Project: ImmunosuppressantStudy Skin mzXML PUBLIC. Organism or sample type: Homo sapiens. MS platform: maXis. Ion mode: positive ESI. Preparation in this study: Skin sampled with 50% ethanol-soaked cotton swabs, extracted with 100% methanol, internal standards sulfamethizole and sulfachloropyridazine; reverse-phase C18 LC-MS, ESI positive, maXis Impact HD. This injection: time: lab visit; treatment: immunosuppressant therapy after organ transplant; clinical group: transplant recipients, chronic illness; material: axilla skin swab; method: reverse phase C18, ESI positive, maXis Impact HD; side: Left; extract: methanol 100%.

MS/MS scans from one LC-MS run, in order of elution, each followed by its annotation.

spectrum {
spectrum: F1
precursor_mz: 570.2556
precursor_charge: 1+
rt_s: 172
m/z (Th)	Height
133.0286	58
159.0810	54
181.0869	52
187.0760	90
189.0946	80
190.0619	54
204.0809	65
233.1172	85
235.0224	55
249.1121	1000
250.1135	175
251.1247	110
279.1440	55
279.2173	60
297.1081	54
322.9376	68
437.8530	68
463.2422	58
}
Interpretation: C27H40NO12+; most likely C27H36O12 as [M+NH4]+. No structure assigned.
Peak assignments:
133.0286 C8H5O2+
159.0810 C11H11O+
181.0869 C10H13O3+
187.0760 C12H11O2+
204.0809 C15H10N+
233.1172 C14H17O3+
235.0224 C11H7O6+
249.1121 C14H17O4+
279.1440 C12H23O7+
279.2173 C14H31O5+
Candidates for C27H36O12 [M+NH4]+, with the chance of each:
Lyoniside, COc1cc(C2c3c(cc(OC)c(O)c3OC)CC(CO)C2COC2OCC(O)C(O)C2O)cc(OC)c1O 0.29
something else 0.71

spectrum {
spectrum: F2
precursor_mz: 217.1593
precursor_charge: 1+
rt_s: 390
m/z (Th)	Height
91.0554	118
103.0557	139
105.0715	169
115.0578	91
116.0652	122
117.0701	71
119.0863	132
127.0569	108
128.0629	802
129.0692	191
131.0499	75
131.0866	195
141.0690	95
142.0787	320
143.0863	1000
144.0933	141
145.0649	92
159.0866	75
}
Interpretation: Composition C15H21O+; not identified further.
Peak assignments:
117.0701 C9H9+
119.0863 C9H11+ (loss of C6H10O)
128.0629 C10H8+•
129.0692 C10H9+ (loss of C5H12O)
131.0499 C9H7O+ (loss of C6H14)
131.0866 C10H11+ (loss of C5H10O)
142.0787 C11H10+•
143.0863 C11H11+ (loss of C4H10O)
144.0933 C11H12+•
145.0649 C10H9O+ (loss of C5H12)

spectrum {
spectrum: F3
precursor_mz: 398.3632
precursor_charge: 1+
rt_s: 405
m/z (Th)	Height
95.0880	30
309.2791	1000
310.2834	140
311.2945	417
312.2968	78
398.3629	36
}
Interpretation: Composition C24H48NO3+; not identified further.
Peak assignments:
309.2791 C20H37O2+ (loss of C4H11NO)
311.2945 C20H39O2+ (loss of C4H9NO)
398.3629 C24H48NO3+ precursor
Candidates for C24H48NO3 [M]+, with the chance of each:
CCCCCCCCC=CCCCCCCCC(=O)OCC[N+](C)(C)CCO 0.39
something else 0.61

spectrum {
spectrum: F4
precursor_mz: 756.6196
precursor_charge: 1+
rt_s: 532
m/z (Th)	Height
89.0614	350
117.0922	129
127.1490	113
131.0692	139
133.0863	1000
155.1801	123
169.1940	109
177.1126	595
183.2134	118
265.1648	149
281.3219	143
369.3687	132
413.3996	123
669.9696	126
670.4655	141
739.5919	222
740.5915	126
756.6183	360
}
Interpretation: C40H86NO11+; most likely C40H82O11 as [M+NH4]+. No structure assigned. Class: Organooxygen compounds.
Peak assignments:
127.1490 C9H19+
155.1801 C11H23+
265.1648 C12H25O6+
281.3219 C20H41+
413.3996 C26H53O3+
739.5919 C40H83O11+ (loss of NH3)
740.5915 C39H82NO11+ (loss of CH4)
756.6183 C40H86NO11+ precursor
Candidates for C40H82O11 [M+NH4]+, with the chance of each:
CCCCCCCCCCCCCCCCCCCCOCCOCCOCCOCCOCCOCCOCCOCCOCCOCCO (in silico) 0.11
CC(C)CCCC(C)CCCC(C)CCCC(C)CCOCCOCCOCCOCCOCCOCCOCCOCCOCCOCCO 0.09
something else 0.80
